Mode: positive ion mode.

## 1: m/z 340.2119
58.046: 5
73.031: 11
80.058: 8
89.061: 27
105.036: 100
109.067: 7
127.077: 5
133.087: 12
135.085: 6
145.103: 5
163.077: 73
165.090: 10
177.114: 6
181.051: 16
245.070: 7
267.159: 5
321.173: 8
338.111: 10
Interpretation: Level 4: C18H30NO5+. Elutes at 213 s.
Annotated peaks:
m/z 267.159 C15H23O4+ (loss of C3H7NO)
m/z 181.051 C9H9O4+ (loss of C9H21NO)
m/z 165.090 C10H13O2+ (loss of C8H17NO3)
m/z 163.077 C10H11O2+ (loss of C8H19NO3)
m/z 145.103 C11H13+ (loss of C7H17NO5)
m/z 127.077 C7H11O2+
m/z 109.067 C7H9O+
m/z 105.036 C7H5O+

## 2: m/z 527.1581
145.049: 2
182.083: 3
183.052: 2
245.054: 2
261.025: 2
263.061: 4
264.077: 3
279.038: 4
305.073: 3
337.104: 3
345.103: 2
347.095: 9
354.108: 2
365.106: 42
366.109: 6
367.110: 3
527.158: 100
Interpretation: Likely formula C18H32O16 ([M+Na]+, ion C18H32NaO16+). Class: Organooxygen compounds. Estimated probability 1.00. Elutes at 19 s.
Ranked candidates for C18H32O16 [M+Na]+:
0.27 Melezitose, OCC1OC(OC2C(O)C(CO)OC2(CO)OC2OC(CO)C(O)C(O)C2O)C(O)C(O)C1O
0.03 3-beta-Gentiobiosylglucose, OCC1OC(OCC2OC(OC3C(O)C(O)OC(CO)C3O)C(O)C(O)C2O)C(O)C(O)C1O
0.70 something else
Annotated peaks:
m/z 527.158 C18H32NaO16+ precursor
m/z 365.106 C12H22NaO11+ (loss of C6H10O5)
m/z 347.095 C12H20NaO10+ (loss of C6H12O6)
m/z 345.103 C11H21O12+ (loss of C7H11NaO4)
m/z 305.073 C8H17O12+
m/z 279.038 C9H11O10+
m/z 263.061 C6H15O11+
m/z 245.054 C6H13O10+
m/z 183.052 C5H11O7+

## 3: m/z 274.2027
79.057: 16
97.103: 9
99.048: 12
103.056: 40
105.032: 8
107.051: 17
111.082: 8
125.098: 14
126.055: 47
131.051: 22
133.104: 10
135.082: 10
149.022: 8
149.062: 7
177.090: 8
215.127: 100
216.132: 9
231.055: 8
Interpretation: Likely formula C14H28NO4 ([M]+, ion C14H28NO4+). Estimated probability 0.92. Elutes at 182 s.
Ranked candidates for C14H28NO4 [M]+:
0.20 2-(8-carboxyoctanoyloxy)ethyl-trimethylazanium, C[N+](C)(C)CCOC(=O)CCCCCCCC(=O)O (in silico)
0.80 something else
Annotated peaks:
m/z 215.127 C11H19O4+ (loss of C3H9N)
m/z 149.062 C9H9O2+ (loss of C5H19NO2)
m/z 135.082 C9H11O+ (loss of C5H17NO3)
m/z 131.051 C9H7O+ (loss of C5H21NO3)
m/z 126.055 C6H8NO2+ (loss of C8H20O2)
m/z 125.098 C8H13O+ (loss of C6H15NO3)
m/z 111.082 C7H11O+ (loss of C7H17NO3)
m/z 107.051 C7H7O+ (loss of C7H21NO3)
m/z 105.032 C7H5O+ (loss of C7H23NO3)
m/z 103.056 C8H7+ (loss of C6H21NO4)
m/z 97.103 C7H13+ (loss of C7H15NO4)

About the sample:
Source: Homo sapiens
MS platform: maXis
Preparation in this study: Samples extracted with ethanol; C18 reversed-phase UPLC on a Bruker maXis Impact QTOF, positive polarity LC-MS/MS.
Clinical group: healthy late preterm infant
Material: oral cavity swab
Method: C18 RP-UPLC maXis Impact positive mode
Keywords: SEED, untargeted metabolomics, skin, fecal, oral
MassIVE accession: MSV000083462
